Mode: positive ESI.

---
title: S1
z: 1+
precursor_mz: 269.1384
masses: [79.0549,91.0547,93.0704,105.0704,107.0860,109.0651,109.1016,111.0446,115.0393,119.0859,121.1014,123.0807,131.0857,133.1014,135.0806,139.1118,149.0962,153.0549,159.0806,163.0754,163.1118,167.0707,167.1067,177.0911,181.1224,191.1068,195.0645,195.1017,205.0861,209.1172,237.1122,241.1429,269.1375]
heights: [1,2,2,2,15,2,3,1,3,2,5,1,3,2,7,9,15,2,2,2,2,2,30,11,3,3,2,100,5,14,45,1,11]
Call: The ion is C14H21O5+. (p = 1.00). RT 539 s.
Fragment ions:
269.1375 C14H21O5+ precursor
237.1122 C13H17O4+ (CH4O lost)
209.1172 C12H17O3+ (C2H4O2 lost)
205.0861 C12H13O3+ (C2H8O2 lost)
195.1017 C11H15O3+ (C3H6O2 lost)
177.0911 C11H13O2+ (C3H8O3 lost)
167.1067 C10H15O2+ (C4H6O3 lost)
149.0962 C10H13O+ (C4H8O4 lost)
139.1118 C9H15O+ (C5H6O4 lost)
135.0806 C9H11O+ (C5H10O4 lost)
121.1014 C9H13+ (C5H8O5 lost)
107.0860 C8H11+ (C6H10O5 lost)

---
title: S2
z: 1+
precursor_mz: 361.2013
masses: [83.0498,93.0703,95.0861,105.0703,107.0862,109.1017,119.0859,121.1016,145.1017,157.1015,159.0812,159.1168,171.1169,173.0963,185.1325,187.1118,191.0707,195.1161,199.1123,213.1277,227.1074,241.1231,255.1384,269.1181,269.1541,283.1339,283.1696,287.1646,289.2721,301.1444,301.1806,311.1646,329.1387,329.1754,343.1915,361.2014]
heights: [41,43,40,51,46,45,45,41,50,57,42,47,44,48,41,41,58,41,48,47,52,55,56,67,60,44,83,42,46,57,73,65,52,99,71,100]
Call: The ion is C21H29O5+. (p = 0.99). RT 567 s.
Fragment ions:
361.2014 C21H29O5+ precursor
343.1915 C21H27O4+ (H2O lost)
329.1754 C20H25O4+ (CH4O lost)
311.1646 C20H23O3+ (CH6O2 lost)
301.1806 C19H25O3+ (C2H4O2 lost)
301.1444 C18H21O4+ (C3H8O lost)
287.1646 C18H23O3+ (C3H6O2 lost)
283.1696 C19H23O2+ (C2H6O3 lost)
283.1339 C18H19O3+ (C3H10O2 lost)
269.1541 C18H21O2+ (C3H8O3 lost)
255.1384 C17H19O2+ (C4H10O3 lost)
241.1231 C16H17O2+ (C5H12O3 lost)
227.1074 C15H15O2+ (C6H14O3 lost)
213.1277 C15H17O+ (C6H12O4 lost)
199.1123 C14H15O+ (C7H14O4 lost)
191.0707 C11H11O3+ (C10H18O2 lost)
187.1118 C13H15O+ (C8H14O4 lost)
185.1325 C14H17+ (C7H12O5 lost)
173.0963 C12H13O+ (C9H16O4 lost)
171.1169 C13H15+ (C8H14O5 lost)
159.1168 C12H15+
159.0812 C11H11O+
157.1015 C12H13+
145.1017 C11H13+
121.1016 C9H13+
119.0859 C9H11+
109.1017 C8H13+
107.0862 C8H11+
105.0703 C8H9+
95.0861 C7H11+
93.0703 C7H9+
83.0498 C5H7O+

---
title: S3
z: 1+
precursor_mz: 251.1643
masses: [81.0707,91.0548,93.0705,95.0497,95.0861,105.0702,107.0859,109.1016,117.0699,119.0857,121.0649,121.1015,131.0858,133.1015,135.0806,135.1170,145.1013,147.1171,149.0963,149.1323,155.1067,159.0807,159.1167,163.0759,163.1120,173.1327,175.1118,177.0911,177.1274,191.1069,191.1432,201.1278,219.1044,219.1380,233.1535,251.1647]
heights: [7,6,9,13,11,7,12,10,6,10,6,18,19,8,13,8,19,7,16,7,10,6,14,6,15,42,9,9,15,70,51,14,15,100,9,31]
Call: Ion C15H23O3+, likely [M+H]+ of C15H22O3; structure open. (p = 0.97). RT 580 s.
Fragment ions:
251.1647 C15H23O3+ precursor
233.1535 C15H21O2+ (H2O lost)
219.1380 C14H19O2+ (CH4O lost)
201.1278 C14H17O+ (CH6O2 lost)
191.1432 C13H19O+ (C2H4O2 lost)
191.1069 C12H15O2+ (C3H8O lost)
177.1274 C12H17O+ (C3H6O2 lost)
177.0911 C11H13O2+ (C4H10O lost)
175.1118 C12H15O+ (C3H8O2 lost)
173.1327 C13H17+ (C2H6O3 lost)
163.1120 C11H15O+ (C4H8O2 lost)
163.0759 C10H11O2+ (C5H12O lost)
159.1167 C12H15+ (C3H8O3 lost)
155.1067 C9H15O2+ (C6H8O lost)
149.1323 C11H17+ (C4H6O3 lost)
149.0963 C10H13O+ (C5H10O2 lost)
147.1171 C11H15+ (C4H8O3 lost)
145.1013 C11H13+ (C4H10O3 lost)
135.1170 C10H15+ (C5H8O3 lost)
135.0806 C9H11O+ (C6H12O2 lost)
133.1015 C10H13+ (C5H10O3 lost)
131.0858 C10H11+ (C5H12O3 lost)
121.1015 C9H13+ (C6H10O3 lost)
121.0649 C8H9O+ (C7H14O2 lost)
119.0857 C9H11+ (C6H12O3 lost)
117.0699 C9H9+ (C6H14O3 lost)
109.1016 C8H13+ (C7H10O3 lost)
107.0859 C8H11+ (C7H12O3 lost)
105.0702 C8H9+ (C7H14O3 lost)
95.0861 C7H11+ (C8H12O3 lost)
95.0497 C6H7O+ (C9H16O2 lost)
93.0705 C7H9+ (C8H14O3 lost)
91.0548 C7H7+ (C8H16O3 lost)
81.0707 C6H9+ (C9H14O3 lost)

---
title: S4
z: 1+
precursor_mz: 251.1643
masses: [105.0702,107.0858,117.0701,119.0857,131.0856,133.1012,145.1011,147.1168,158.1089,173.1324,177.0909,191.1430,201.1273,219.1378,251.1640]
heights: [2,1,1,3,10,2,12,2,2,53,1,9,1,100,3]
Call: Ion C15H23O3+, likely [M+H]+ of C15H22O3; structure open. (p = 0.96). RT 574 s.
Fragment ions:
251.1640 C15H23O3+ precursor
219.1378 C14H19O2+ (CH4O lost)
191.1430 C13H19O+ (C2H4O2 lost)
173.1324 C13H17+ (C2H6O3 lost)
145.1011 C11H13+ (C4H10O3 lost)
131.0856 C10H11+ (C5H12O3 lost)
Chance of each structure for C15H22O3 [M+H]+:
C=C1C2CCC(C)(C)C1CCC(=O)C2C(=O)OC: 6%
3-(2-adamantyl)-2-(methoxymethyl)prop-2-enoic acid, COCC(=CC1C2CC3CC(C2)CC1C3)C(=O)O: 4%
other: 90%

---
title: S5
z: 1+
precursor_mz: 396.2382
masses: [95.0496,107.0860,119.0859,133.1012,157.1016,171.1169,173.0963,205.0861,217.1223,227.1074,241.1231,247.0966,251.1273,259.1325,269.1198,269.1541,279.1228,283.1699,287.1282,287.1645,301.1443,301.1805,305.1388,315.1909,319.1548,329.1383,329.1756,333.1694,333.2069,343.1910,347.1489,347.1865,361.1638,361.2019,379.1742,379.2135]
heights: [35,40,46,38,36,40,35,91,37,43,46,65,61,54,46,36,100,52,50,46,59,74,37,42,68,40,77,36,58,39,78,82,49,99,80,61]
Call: Ion C21H34NO6+, likely [M+NH4]+ of C21H30O6; structure open. (p = 0.97). RT 545 s.
Fragment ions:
379.2135 C21H31O6+ (NH3 lost)
361.2019 C21H29O5+ (H2O + NH3 lost)
347.1865 C20H27O5+ (CH7NO lost)
343.1910 C21H27O4+ (2 H2O + NH3 lost)
333.2069 C20H29O4+ (CH5NO2 lost)
329.1756 C20H25O4+ (CH9NO2 lost)
319.1548 C18H23O5+ (C3H11NO lost)
301.1805 C19H25O3+ (C2H9NO3 lost)
301.1443 C18H21O4+ (C3H13NO2 lost)
287.1645 C18H23O3+ (C3H11NO3 lost)
283.1699 C19H23O2+ (C2H11NO4 lost)
279.1228 C15H19O5+ (C6H15NO lost)
269.1541 C18H21O2+ (C3H13NO4 lost)
217.1223 C14H17O2+ (C7H17NO4 lost)
205.0861 C12H13O3+ (C9H21NO3 lost)
173.0963 C12H13O+
171.1169 C13H15+
157.1016 C12H13+
133.1012 C10H13+
119.0859 C9H11+
107.0860 C8H11+
95.0496 C6H7O+

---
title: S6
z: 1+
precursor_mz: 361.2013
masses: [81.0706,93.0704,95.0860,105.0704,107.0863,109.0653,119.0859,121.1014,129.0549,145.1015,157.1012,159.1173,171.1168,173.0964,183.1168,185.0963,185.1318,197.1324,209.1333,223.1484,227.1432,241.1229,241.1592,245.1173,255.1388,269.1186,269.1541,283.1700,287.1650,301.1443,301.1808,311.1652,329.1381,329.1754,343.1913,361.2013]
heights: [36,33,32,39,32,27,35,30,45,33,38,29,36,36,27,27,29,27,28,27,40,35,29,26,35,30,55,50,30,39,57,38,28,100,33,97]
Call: The ion is C21H29O5+. (p = 1.00). RT 590 s.
Fragment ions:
361.2013 C21H29O5+ precursor
343.1913 C21H27O4+ (H2O lost)
329.1754 C20H25O4+ (CH4O lost)
311.1652 C20H23O3+ (CH6O2 lost)
301.1808 C19H25O3+ (C2H4O2 lost)
301.1443 C18H21O4+ (C3H8O lost)
287.1650 C18H23O3+ (C3H6O2 lost)
283.1700 C19H23O2+ (C2H6O3 lost)
269.1541 C18H21O2+ (C3H8O3 lost)
255.1388 C17H19O2+ (C4H10O3 lost)
245.1173 C15H17O3+ (C6H12O2 lost)
241.1592 C17H21O+ (C4H8O4 lost)
241.1229 C16H17O2+ (C5H12O3 lost)
227.1432 C16H19O+ (C5H10O4 lost)
223.1484 C17H19+ (C4H10O5 lost)
209.1333 C16H17+ (C5H12O5 lost)
197.1324 C15H17+ (C6H12O5 lost)
185.0963 C13H13O+ (C8H16O4 lost)
183.1168 C14H15+ (C7H14O5 lost)
173.0964 C12H13O+ (C9H16O4 lost)
171.1168 C13H15+ (C8H14O5 lost)
159.1173 C12H15+
157.1012 C12H13+
145.1015 C11H13+
129.0549 C6H9O3+
121.1014 C9H13+
119.0859 C9H11+
109.0653 C7H9O+
107.0863 C8H11+
105.0704 C8H9+
95.0860 C7H11+
93.0704 C7H9+
81.0706 C6H9+

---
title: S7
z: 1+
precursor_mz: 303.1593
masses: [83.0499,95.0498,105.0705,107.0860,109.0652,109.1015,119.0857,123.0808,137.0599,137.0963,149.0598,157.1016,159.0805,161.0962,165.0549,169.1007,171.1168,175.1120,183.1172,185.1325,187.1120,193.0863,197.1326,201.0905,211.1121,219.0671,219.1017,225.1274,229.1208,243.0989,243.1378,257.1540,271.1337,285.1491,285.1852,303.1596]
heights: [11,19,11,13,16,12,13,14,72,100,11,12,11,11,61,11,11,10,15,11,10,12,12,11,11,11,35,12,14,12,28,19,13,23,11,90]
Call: The ion is C18H23O4+. (p = 1.00). RT 551 s.
Fragment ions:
303.1596 C18H23O4+ precursor
285.1491 C18H21O3+ (H2O lost)
271.1337 C17H19O3+ (CH4O lost)
257.1540 C17H21O2+ (CH2O2 lost)
225.1274 C16H17O+ (C2H6O3 lost)
219.1017 C13H15O3+ (C5H8O lost)
211.1121 C15H15O+ (C3H8O3 lost)
197.1326 C15H17+ (C3H6O4 lost)
193.0863 C11H13O3+ (C7H10O lost)
187.1120 C13H15O+ (C5H8O3 lost)
185.1325 C14H17+ (C4H6O4 lost)
183.1172 C14H15+ (C4H8O4 lost)
175.1120 C12H15O+ (C6H8O3 lost)
171.1168 C13H15+ (C5H8O4 lost)
165.0549 C9H9O3+ (C9H14O lost)
161.0962 C11H13O+ (C7H10O3 lost)
159.0805 C11H11O+ (C7H12O3 lost)
157.1016 C12H13+ (C6H10O4 lost)
149.0598 C9H9O2+ (C9H14O2 lost)
137.0963 C9H13O+ (C9H10O3 lost)
137.0599 C8H9O2+ (C10H14O2 lost)
123.0808 C8H11O+ (C10H12O3 lost)
119.0857 C9H11+ (C9H12O4 lost)
109.1015 C8H13+ (C10H10O4 lost)
109.0652 C7H9O+ (C11H14O3 lost)
107.0860 C8H11+ (C10H12O4 lost)
105.0705 C8H9+ (C10H14O4 lost)
95.0498 C6H7O+
83.0499 C5H7O+

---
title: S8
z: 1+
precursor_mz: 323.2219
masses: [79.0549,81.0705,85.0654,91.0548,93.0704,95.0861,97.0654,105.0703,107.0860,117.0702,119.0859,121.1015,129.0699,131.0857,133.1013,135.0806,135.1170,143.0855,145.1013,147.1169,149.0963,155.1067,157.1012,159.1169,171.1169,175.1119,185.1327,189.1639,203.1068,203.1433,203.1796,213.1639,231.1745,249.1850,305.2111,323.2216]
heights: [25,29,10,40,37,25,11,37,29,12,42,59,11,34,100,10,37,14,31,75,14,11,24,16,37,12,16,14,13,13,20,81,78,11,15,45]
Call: Level 3: related to the [M+H]+ ion of Dehydroepiandrosterone, CC12CCC3C(CC=C4CC(O)CCC43C)C1CCC2=O, with +H2O2 (+34.0055 Da). Formula C19H30O4, [M+H]+. The link is tentative. RT 550 s.
Fragment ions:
323.2216 C19H31O4+ precursor
231.1745 C16H23O+ (C3H8O3 lost)
213.1639 C16H21+ (C3H10O4 lost)
171.1169 C13H15+ (C6H16O4 lost)
159.1169 C12H15+ (C7H16O4 lost)
157.1012 C12H13+ (C7H18O4 lost)
155.1067 C9H15O2+ (C10H16O2 lost)
147.1169 C11H15+ (C8H16O4 lost)
145.1013 C11H13+ (C8H18O4 lost)
143.0855 C11H11+ (C8H20O4 lost)
135.1170 C10H15+ (C9H16O4 lost)
133.1013 C10H13+ (C9H18O4 lost)
131.0857 C10H11+ (C9H20O4 lost)
129.0699 C10H9+ (C9H22O4 lost)
121.1015 C9H13+
119.0859 C9H11+
117.0702 C9H9+
107.0860 C8H11+
105.0703 C8H9+
97.0654 C6H9O+
95.0861 C7H11+
93.0704 C7H9+
91.0548 C7H7+
81.0705 C6H9+
79.0549 C6H7+

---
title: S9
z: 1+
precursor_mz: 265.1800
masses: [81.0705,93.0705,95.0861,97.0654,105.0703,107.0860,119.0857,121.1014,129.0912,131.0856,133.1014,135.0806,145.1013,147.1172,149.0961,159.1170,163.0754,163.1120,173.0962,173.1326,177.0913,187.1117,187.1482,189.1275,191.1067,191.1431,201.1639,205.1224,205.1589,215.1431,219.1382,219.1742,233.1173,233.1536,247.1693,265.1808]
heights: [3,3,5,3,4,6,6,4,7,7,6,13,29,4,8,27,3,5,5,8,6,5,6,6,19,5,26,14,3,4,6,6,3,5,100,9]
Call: Level 3: related to the [M+H]+ ion of parthenolide, C=C1C(=O)OC2C1CCC(C)=CCCC1(C)OC21, with +CH4 (+16.0313 Da). Ion C16H25O3+, neutral C16H24O3. The scaffold is a hypothesis. RT 569 s.
Fragment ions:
265.1808 C16H25O3+ precursor
247.1693 C16H23O2+ (H2O lost)
219.1742 C15H23O+ (CH2O2 lost)
219.1382 C14H19O2+ (C2H6O lost)
205.1589 C14H21O+ (C2H4O2 lost)
205.1224 C13H17O2+ (C3H8O lost)
201.1639 C15H21+ (CH2O2 + H2O lost)
191.1431 C13H19O+ (C3H6O2 lost)
191.1067 C12H15O2+ (C4H10O lost)
189.1275 C13H17O+ (C3H8O2 lost)
187.1482 C14H19+ (C2H6O3 lost)
187.1117 C13H15O+ (C3H10O2 lost)
173.1326 C13H17+ (C3H8O3 lost)
163.1120 C11H15O+ (C5H10O2 lost)
159.1170 C12H15+ (C4H10O3 lost)
149.0961 C10H13O+ (C6H12O2 lost)
147.1172 C11H15+ (C5H10O3 lost)
145.1013 C11H13+ (C5H12O3 lost)
133.1014 C10H13+ (C6H12O3 lost)
131.0856 C10H11+ (C6H14O3 lost)
121.1014 C9H13+ (C7H12O3 lost)
119.0857 C9H11+ (C7H14O3 lost)
107.0860 C8H11+ (C8H14O3 lost)
105.0703 C8H9+ (C8H16O3 lost)
95.0861 C7H11+ (C9H14O3 lost)
93.0705 C7H9+ (C9H16O3 lost)
81.0705 C6H9+ (C10H16O3 lost)

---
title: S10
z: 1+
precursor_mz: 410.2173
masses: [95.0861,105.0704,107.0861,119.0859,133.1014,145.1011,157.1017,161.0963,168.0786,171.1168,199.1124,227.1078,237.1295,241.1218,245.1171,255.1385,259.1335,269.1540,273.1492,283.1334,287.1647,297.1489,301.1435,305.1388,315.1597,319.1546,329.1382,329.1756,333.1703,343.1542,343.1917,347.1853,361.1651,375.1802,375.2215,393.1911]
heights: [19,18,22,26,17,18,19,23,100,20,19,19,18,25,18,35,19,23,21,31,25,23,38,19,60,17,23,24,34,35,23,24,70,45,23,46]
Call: Ion C21H32NO7+, likely [M+NH4]+ of C21H28O7; structure open. (p = 0.95). RT 544 s.
Fragment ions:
393.1911 C21H29O7+ (NH3 lost)
361.1651 C20H25O6+ (CH7NO lost)
343.1542 C20H23O5+ (CH9NO2 lost)
333.1703 C19H25O5+ (C2H7NO2 lost)
329.1756 C20H25O4+ (CH7NO3 lost)
319.1546 C18H23O5+ (C3H9NO2 lost)
315.1597 C19H23O4+ (C2H9NO3 lost)
305.1388 C17H21O5+ (C4H11NO2 lost)
301.1435 C18H21O4+ (C3H11NO3 lost)
297.1489 C19H21O3+ (C2H11NO4 lost)
287.1647 C18H23O3+ (C3H9NO4 lost)
283.1334 C18H19O3+ (C3H13NO4 lost)
273.1492 C17H21O3+ (C4H11NO4 lost)
269.1540 C18H21O2+ (C3H11NO5 lost)
259.1335 C16H19O3+ (C5H13NO4 lost)
245.1171 C15H17O3+ (C6H15NO4 lost)
199.1124 C14H15O+
171.1168 C13H15+
168.0786 C9H12O3+•
161.0963 C11H13O+
157.1017 C12H13+
145.1011 C11H13+
133.1014 C10H13+
119.0859 C9H11+
107.0861 C8H11+
105.0704 C8H9+
95.0861 C7H11+

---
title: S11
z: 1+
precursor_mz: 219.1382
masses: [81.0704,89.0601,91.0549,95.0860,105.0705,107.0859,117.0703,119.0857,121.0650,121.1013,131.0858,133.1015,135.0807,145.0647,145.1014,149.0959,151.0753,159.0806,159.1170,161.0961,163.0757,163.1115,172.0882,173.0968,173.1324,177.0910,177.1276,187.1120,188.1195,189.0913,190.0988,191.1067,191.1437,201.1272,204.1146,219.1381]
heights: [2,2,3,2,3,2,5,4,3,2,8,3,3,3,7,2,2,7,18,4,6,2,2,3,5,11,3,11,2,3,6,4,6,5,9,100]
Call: The ion is C14H19O2+. (p = 1.00). RT 568 s.
Fragment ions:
219.1381 C14H19O2+ precursor
204.1146 C13H16O2+•
201.1272 C14H17O+ (H2O lost)
191.1437 C13H19O+ (CO lost)
191.1067 C12H15O2+ (C2H4 lost)
190.0988 C12H14O2+•
189.0913 C12H13O2+ (C2H6 lost)
187.1120 C13H15O+ (CH4O lost)
177.1276 C12H17O+ (C2H2O lost)
177.0910 C11H13O2+ (C3H6 lost)
173.1324 C13H17+ (CH2O2 lost)
173.0968 C12H13O+ (C2H6O lost)
172.0882 C12H12O+•
163.1115 C11H15O+ (C3H4O lost)
163.0757 C10H11O2+ (C4H8 lost)
161.0961 C11H13O+ (C3H6O lost)
159.1170 C12H15+ (C2H4O2 lost)
159.0806 C11H11O+ (C3H8O lost)
151.0753 C9H11O2+ (C5H8 lost)
149.0959 C10H13O+ (C4H6O lost)
145.1014 C11H13+ (C3H6O2 lost)
145.0647 C10H9O+ (C4H10O lost)
135.0807 C9H11O+ (C5H8O lost)
133.1015 C10H13+ (C4H6O2 lost)
131.0858 C10H11+ (C4H8O2 lost)
121.1013 C9H13+ (C5H6O2 lost)
121.0650 C8H9O+ (C6H10O lost)
119.0857 C9H11+ (C5H8O2 lost)
117.0703 C9H9+ (C5H10O2 lost)
107.0859 C8H11+ (C6H8O2 lost)
105.0705 C8H9+ (C6H10O2 lost)
95.0860 C7H11+ (C7H8O2 lost)
91.0549 C7H7+ (C7H12O2 lost)
81.0704 C6H9+ (C8H10O2 lost)

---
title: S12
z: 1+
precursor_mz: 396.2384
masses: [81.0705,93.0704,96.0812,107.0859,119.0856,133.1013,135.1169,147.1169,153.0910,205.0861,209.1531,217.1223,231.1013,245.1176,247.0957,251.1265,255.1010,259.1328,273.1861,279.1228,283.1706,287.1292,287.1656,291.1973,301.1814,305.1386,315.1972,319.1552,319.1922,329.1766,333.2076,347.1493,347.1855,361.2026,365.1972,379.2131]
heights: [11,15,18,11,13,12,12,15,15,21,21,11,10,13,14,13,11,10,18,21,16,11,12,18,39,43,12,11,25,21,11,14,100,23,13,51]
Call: Ion C21H34NO6+, likely [M+NH4]+ of C21H30O6; structure open. (p = 0.97). RT 559 s.
Fragment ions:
379.2131 C21H31O6+ (NH3 lost)
365.1972 C20H29O6+ (CH5N lost)
361.2026 C21H29O5+ (H2O + NH3 lost)
347.1855 C20H27O5+ (CH7NO lost)
333.2076 C20H29O4+ (CH5NO2 lost)
329.1766 C20H25O4+ (CH9NO2 lost)
319.1922 C19H27O4+ (C2H7NO2 lost)
319.1552 C18H23O5+ (C3H11NO lost)
315.1972 C20H27O3+ (CH7NO3 lost)
301.1814 C19H25O3+ (C2H9NO3 lost)
291.1973 C18H27O3+ (C3H7NO3 lost)
287.1656 C18H23O3+ (C3H11NO3 lost)
283.1706 C19H23O2+ (C2H11NO4 lost)
279.1228 C15H19O5+ (C6H15NO lost)
273.1861 C18H25O2+ (C3H9NO4 lost)
217.1223 C14H17O2+ (C7H17NO4 lost)
205.0861 C12H13O3+ (C9H21NO3 lost)
153.0910 C9H13O2+
147.1169 C11H15+
135.1169 C10H15+
133.1013 C10H13+
119.0856 C9H11+
107.0859 C8H11+
93.0704 C7H9+
81.0705 C6H9+

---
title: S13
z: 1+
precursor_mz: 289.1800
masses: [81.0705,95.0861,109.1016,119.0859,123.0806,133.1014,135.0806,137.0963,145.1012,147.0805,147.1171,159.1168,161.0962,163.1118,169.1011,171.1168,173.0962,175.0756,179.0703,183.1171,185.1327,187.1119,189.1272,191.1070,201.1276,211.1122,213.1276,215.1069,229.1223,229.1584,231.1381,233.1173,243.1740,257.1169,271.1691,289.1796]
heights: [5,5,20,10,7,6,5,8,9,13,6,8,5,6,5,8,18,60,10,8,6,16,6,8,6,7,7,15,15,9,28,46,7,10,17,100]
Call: The ion is C18H25O3+. (p = 1.00). RT 569 s.
Fragment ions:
289.1796 C18H25O3+ precursor
233.1173 C14H17O3+ (C4H8 lost)
231.1381 C15H19O2+ (C3H6O lost)
229.1223 C15H17O2+ (C3H8O lost)
215.1069 C14H15O2+ (C4H10O lost)
213.1276 C15H17O+ (C3H8O2 lost)
211.1122 C15H15O+ (C3H10O2 lost)
201.1276 C14H17O+ (C4H8O2 lost)
191.1070 C12H15O2+ (C6H10O lost)
189.1272 C13H17O+ (C5H8O2 lost)
187.1119 C13H15O+ (C5H10O2 lost)
185.1327 C14H17+ (C4H8O3 lost)
183.1171 C14H15+ (C4H10O3 lost)
179.0703 C10H11O3+ (C8H14 lost)
175.0756 C11H11O2+ (C7H14O lost)
173.0962 C12H13O+ (C6H12O2 lost)
171.1168 C13H15+ (C5H10O3 lost)
169.1011 C13H13+ (C5H12O3 lost)
163.1118 C11H15O+ (C7H10O2 lost)
161.0962 C11H13O+ (C7H12O2 lost)
159.1168 C12H15+ (C6H10O3 lost)
147.1171 C11H15+ (C7H10O3 lost)
147.0805 C10H11O+ (C8H14O2 lost)
145.1012 C11H13+ (C7H12O3 lost)
137.0963 C9H13O+ (C9H12O2 lost)
135.0806 C9H11O+ (C9H14O2 lost)
133.1014 C10H13+ (C8H12O3 lost)
123.0806 C8H11O+ (C10H14O2 lost)
119.0859 C9H11+ (C9H14O3 lost)
109.1016 C8H13+ (C10H12O3 lost)
95.0861 C7H11+ (C11H14O3 lost)
81.0705 C6H9+
Chance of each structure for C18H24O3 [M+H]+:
CC(=O)C=CC=C(C)C=CC1=C(C)C(=O)C(O)CC1(C)C: 11%
other: 89%

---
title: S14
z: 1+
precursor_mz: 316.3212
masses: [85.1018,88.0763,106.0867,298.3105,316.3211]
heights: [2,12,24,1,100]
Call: The ion is C19H42NO2+. (p = 1.00). RT 591 s.
Fragment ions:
316.3211 C19H42NO2+ precursor
298.3105 C19H40NO+ (H2O lost)
85.1018 C6H13+

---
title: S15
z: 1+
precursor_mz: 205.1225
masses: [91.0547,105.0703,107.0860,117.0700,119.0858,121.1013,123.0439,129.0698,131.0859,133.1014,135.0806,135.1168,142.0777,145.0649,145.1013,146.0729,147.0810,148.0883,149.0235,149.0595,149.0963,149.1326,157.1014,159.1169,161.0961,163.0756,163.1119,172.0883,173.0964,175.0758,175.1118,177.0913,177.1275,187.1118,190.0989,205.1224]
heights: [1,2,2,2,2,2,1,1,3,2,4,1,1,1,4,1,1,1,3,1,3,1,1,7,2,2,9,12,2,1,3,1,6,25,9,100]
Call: The ion is C13H17O2+. (p = 1.00). RT 550 s.
Fragment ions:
205.1224 C13H17O2+ precursor
190.0989 C12H14O2+•
187.1118 C13H15O+ (H2O lost)
177.1275 C12H17O+ (CO lost)
177.0913 C11H13O2+ (C2H4 lost)
175.1118 C12H15O+ (CH2O lost)
175.0758 C11H11O2+ (C2H6 lost)
173.0964 C12H13O+ (CH4O lost)
172.0883 C12H12O+•
163.1119 C11H15O+ (C2H2O lost)
163.0756 C10H11O2+ (C3H6 lost)
161.0961 C11H13O+ (C2H4O lost)
159.1169 C12H15+ (CH2O2 lost)
157.1014 C12H13+ (CH4O2 lost)
149.1326 C11H17+ (C2O2 lost)
149.0963 C10H13O+ (C3H4O lost)
147.0810 C10H11O+ (C3H6O lost)
145.1013 C11H13+ (C2H4O2 lost)
145.0649 C10H9O+ (C3H8O lost)
135.1168 C10H15+ (C3H2O2 lost)
135.0806 C9H11O+ (C4H6O lost)
133.1014 C10H13+ (C3H4O2 lost)
131.0859 C10H11+ (C3H6O2 lost)
121.1013 C9H13+ (C4H4O2 lost)
119.0858 C9H11+ (C4H6O2 lost)
117.0700 C9H9+ (C4H8O2 lost)
107.0860 C8H11+ (C5H6O2 lost)
105.0703 C8H9+ (C5H8O2 lost)
91.0547 C7H7+ (C6H10O2 lost)

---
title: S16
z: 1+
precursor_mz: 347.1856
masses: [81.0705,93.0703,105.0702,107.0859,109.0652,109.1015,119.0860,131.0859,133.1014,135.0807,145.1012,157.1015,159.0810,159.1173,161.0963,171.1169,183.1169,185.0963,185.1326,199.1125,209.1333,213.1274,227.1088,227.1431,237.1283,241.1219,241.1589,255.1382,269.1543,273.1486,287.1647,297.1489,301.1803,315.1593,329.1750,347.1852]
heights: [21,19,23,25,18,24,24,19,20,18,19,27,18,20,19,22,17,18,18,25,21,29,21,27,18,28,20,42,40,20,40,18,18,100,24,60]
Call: The ion is C20H27O5+. (p = 1.00). RT 580 s.
Fragment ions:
347.1852 C20H27O5+ precursor
329.1750 C20H25O4+ (H2O lost)
315.1593 C19H23O4+ (CH4O lost)
301.1803 C19H25O3+ (CH2O2 lost)
297.1489 C19H21O3+ (CH6O2 lost)
287.1647 C18H23O3+ (C2H4O2 lost)
273.1486 C17H21O3+ (C3H6O2 lost)
269.1543 C18H21O2+ (C2H6O3 lost)
255.1382 C17H19O2+ (C3H8O3 lost)
241.1589 C17H21O+ (C3H6O4 lost)
237.1283 C17H17O+ (C3H10O4 lost)
227.1431 C16H19O+ (C4H8O4 lost)
213.1274 C15H17O+ (C5H10O4 lost)
209.1333 C16H17+ (C4H10O5 lost)
199.1125 C14H15O+ (C6H12O4 lost)
185.1326 C14H17+ (C6H10O5 lost)
185.0963 C13H13O+ (C7H14O4 lost)
183.1169 C14H15+ (C6H12O5 lost)
171.1169 C13H15+ (C7H12O5 lost)
161.0963 C11H13O+ (C9H14O4 lost)
159.1173 C12H15+ (C8H12O5 lost)
159.0810 C11H11O+ (C9H16O4 lost)
157.1015 C12H13+ (C8H14O5 lost)
145.1012 C11H13+
135.0807 C9H11O+
133.1014 C10H13+
131.0859 C10H11+
119.0860 C9H11+
109.1015 C8H13+
109.0652 C7H9O+
107.0859 C8H11+
105.0702 C8H9+
93.0703 C7H9+
81.0705 C6H9+

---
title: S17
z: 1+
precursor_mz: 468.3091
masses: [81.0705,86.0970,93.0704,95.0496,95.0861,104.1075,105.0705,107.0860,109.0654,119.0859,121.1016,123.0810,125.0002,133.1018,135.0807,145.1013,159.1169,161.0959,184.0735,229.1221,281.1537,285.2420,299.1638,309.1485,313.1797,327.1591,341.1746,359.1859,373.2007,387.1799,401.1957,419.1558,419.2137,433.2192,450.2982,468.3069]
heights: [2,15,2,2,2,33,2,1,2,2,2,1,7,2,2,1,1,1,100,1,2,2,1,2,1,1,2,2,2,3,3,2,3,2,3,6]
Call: Level 3: LPC 14:0 | C22H46NO7P | [M+H]+. RT 577 s.
Fragment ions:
468.3069 C22H47NO7P+ precursor
184.0735 C5H15NO4P+
125.0002 C2H6O4P+
104.1075 C5H14NO+
86.0970 C5H12N+

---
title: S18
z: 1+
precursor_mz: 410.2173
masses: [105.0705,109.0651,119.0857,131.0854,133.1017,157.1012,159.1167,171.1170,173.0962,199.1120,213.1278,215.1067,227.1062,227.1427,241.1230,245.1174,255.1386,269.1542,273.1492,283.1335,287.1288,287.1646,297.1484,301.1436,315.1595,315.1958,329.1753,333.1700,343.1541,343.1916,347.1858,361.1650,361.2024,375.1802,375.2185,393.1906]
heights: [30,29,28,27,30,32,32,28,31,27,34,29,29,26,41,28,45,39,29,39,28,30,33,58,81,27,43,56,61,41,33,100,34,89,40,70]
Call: Ion C21H32NO7+, likely [M+NH4]+ of C21H28O7; structure open. (p = 0.97). RT 556 s.
Fragment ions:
361.1650 C20H25O6+ (CH7NO lost)
347.1858 C20H27O5+ (CH5NO2 lost)
343.1541 C20H23O5+ (CH9NO2 lost)
333.1700 C19H25O5+ (C2H7NO2 lost)
329.1753 C20H25O4+ (CH7NO3 lost)
315.1958 C20H27O3+ (CH5NO4 lost)
315.1595 C19H23O4+ (C2H9NO3 lost)
301.1436 C18H21O4+ (C3H11NO3 lost)
287.1646 C18H23O3+ (C3H9NO4 lost)
283.1335 C18H19O3+ (C3H13NO4 lost)
273.1492 C17H21O3+ (C4H11NO4 lost)
269.1542 C18H21O2+ (C3H11NO5 lost)
245.1174 C15H17O3+ (C6H15NO4 lost)
215.1067 C14H15O2+ (C7H17NO5 lost)
213.1278 C15H17O+ (C6H15NO6 lost)
199.1120 C14H15O+
173.0962 C12H13O+
171.1170 C13H15+
159.1167 C12H15+
157.1012 C12H13+
133.1017 C10H13+
131.0854 C10H11+
119.0857 C9H11+
109.0651 C7H9O+
105.0705 C8H9+

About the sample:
Source given for the study: environmental samples
MS platform: Q Exactive
Preparation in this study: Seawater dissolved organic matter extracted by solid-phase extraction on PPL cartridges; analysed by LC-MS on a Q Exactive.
Extract: solid-phase extraction, PPL cartridge
Setting: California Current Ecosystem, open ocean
Material: seawater dissolved organic matter
Data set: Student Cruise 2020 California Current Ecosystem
